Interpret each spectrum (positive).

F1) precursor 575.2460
- Intense [>50%]: 459.163 [C22H28NaO9+ (loss of C6H12O2)] / 575.246 [C28H40NaO11+ (precursor)]
- Moderate [10-50%]: 217.086 [C13H13O3+] / 253.107 [C13H17O5+] / 255.084 [C10H16NaO6+] / 321.170 [C18H25O5+] / 361.162 [C18H26NaO6+] / 460.166
- Faint [<10%]: 149.026 / 167.034 [C8H7O4+] / 225.073 [C9H14NaO5+] / 322.173 / 362.166 / 373.090 [C17H18NaO8+] / 489.174
ID: C28H40NaO11+; most likely C28H40O11 as [M+Na]+. No structure assigned. Confidence 0.95. It comes off at 17.0 min.

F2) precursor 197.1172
- Intense [>50%]: 141.055 [C7H9O3+ (loss of C4H8)] / 179.107 [C11H15O2+ (loss of H2O)]
- Moderate [10-50%]: 97.028 [C5H5O2+ (loss of C6H12O)] / 99.044 [C5H7O2+ (loss of C6H10O)] / 123.044 [C7H7O2+ (loss of C4H10O)] / 151.112 [C10H15O+ (loss of CH2O2)] / 197.118 [C11H17O3+ (precursor)]
- Faint [<10%]: 57.070 [C4H9+ (loss of C7H8O3)] / 95.049 [C6H7O+ (loss of C5H10O2)] / 137.096 [C9H13O+ (loss of C2H4O2)]
ID: The ion is C11H17O3+. Confidence 1.00. It comes off at 17.1 min.

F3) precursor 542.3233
- Intense [>50%]: 184.073 [C5H15NO4P+]
- Moderate [10-50%]: 86.096 [C5H12N+] / 104.107 [C5H14NO+]
- Faint [<10%]: 125.000 [C2H6O4P+]
ID: [M+H]+ of LPC 20:5, C28H48NO7P (rule-based lipid annotation). It comes off at 17.2 min.

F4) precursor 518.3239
- Intense [>50%]: 184.073 [C5H15NO4P+]
- Moderate [10-50%]: 86.096 [C5H12N+] / 104.107 [C5H14NO+]
- Faint [<10%]: 125.000 [C2H6O4P+]
ID: Level 3: LPC 18:3 | C26H48NO7P | [M+H]+. It comes off at 17.3 min.

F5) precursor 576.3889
- Intense [>50%]: 79.054 [C6H7+] / 81.070 [C6H9+] / 91.054 [C7H7+] / 93.070 [C7H9+] / 95.085 [C7H11+] / 104.107 [C5H14NO+] / 105.070 [C8H9+] / 107.085 [C8H11+] / 117.070 [C9H9+] / 119.085 [C9H11+] / 131.086 [C10H11+] / 413.269 [C26H37O4+ (loss of C7H17NO3)]
- Moderate [10-50%]: 67.054 [C5H7+] / 73.028 [C3H5O2+] / 121.101 [C9H13+] / 133.101 [C10H13+] / 143.086 [C11H11+] / 145.101 [C11H13+] / 147.116 [C11H15+] / 159.116 [C12H15+] / 192.123 [C8H18NO4+] / 385.272 [C25H37O3+ (loss of C8H17NO4)]
ID: The ion is C33H54NO7+. Confidence 0.91. It comes off at 17.3 min.

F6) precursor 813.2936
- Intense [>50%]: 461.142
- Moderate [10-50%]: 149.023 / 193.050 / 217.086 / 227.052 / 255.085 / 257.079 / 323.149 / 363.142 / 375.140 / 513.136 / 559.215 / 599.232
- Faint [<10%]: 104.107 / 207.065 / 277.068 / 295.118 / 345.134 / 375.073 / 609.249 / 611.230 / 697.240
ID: Unassigned. It comes off at 17.3 min.

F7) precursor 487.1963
- Intense [>50%]: 149.023 [C8H5O3+]
- Moderate [10-50%]: 217.086 [C13H13O3+] / 235.096 [C13H15O4+] / 253.108 [C13H17O5+] / 401.130
- Faint [<10%]: 69.070 [C5H9+] / 321.174 / 383.118 / 444.275 / 445.284
ID: The ion is C26H31O9+. Confidence 0.94. It comes off at 17.4 min.

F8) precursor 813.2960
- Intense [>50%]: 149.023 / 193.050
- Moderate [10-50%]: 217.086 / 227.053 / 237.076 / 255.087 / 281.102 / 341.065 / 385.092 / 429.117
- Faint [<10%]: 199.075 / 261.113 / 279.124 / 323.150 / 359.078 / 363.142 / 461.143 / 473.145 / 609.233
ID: No annotation. It comes off at 17.5 min.

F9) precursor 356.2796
- Intense [>50%]: 158.118 [C8H16NO2+ (loss of C12H22O2)] / 176.128 [C8H18NO3+ (loss of C12H20O)]
- Moderate [10-50%]: 140.107 [C8H14NO+] / 338.269 [C20H36NO3+ (loss of H2O)]
- Faint [<10%]: 81.070 / 95.085 / 99.080 / 123.080 [C8H11O+] / 141.091 / 186.149 [C10H20NO2+ (loss of C10H18O2)] / 296.259 / 356.282 [C20H38NO4+ (precursor)]
ID: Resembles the [M+H]+ spectrum of a known compound (CC(C)CC1NC(=O)CCCCCCCC(C)OC(=O)CC1O, m/z 328.2482); the precursor differs by +C2H4. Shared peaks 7, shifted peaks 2. Formula C20H37NO4, [M+H]+. The formula is firmer than the structure. It comes off at 17.5 min.

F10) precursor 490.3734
- Intense [>50%]: 104.107 [C5H14NO+]
- Moderate [10-50%]: 132.102 [C6H14NO2+] / 490.374 [C26H52NO7+ (precursor)]
- Faint [<10%]: 105.110
ID: The ion is C26H52NO7+. Confidence 0.99. It comes off at 17.7 min.

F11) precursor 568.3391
- Intense [>50%]: 184.073 [C5H15NO4P+]
- Moderate [10-50%]: 86.096 [C5H12N+] / 104.107 [C5H14NO+]
- Faint [<10%]: 125.000 [C2H6O4P+] / 185.077
ID: Fragments are those of a lysophosphatidylcholine. Mass fits LPC 22:6, C30H50NO7P, as [M+H]+. It comes off at 17.9 min.

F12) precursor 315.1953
- Intense [>50%]: 187.112 [C13H15O+ (loss of C7H12O2)]
- Moderate [10-50%]: 269.190 [C19H25O+ (loss of CH2O2)] / 315.196 [C20H27O3+ (precursor)]
- Faint [<10%]: 188.115 / 199.112 [C14H15O+ (loss of C6H12O2)] / 213.128 [C15H17O+ (loss of C5H10O2)] / 227.143 [C16H19O+ (loss of C4H8O2)]
ID: Neutral formula C20H26O3 ([M+H]+); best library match 1,4a-dimethyl-9-oxo-7-propan-2-yl-3,4,10,10a-tetrahydro-2H-phenanthrene-1-carboxylic acid, SMILES OC(=O)C1(C)CCCC2(C)c3ccc(C(C)C)cc3C(=O)CC12. Isomers are not excluded. It comes off at 18.0 min.

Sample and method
Source given for the study: environmental samples
Acquired on: Q Exactive
Preparation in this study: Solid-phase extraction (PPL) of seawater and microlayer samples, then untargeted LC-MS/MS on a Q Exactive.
Extract: solid-phase extraction (PPL)
Material: total organic matter
Setting: seaspray mesocosm
Dataset: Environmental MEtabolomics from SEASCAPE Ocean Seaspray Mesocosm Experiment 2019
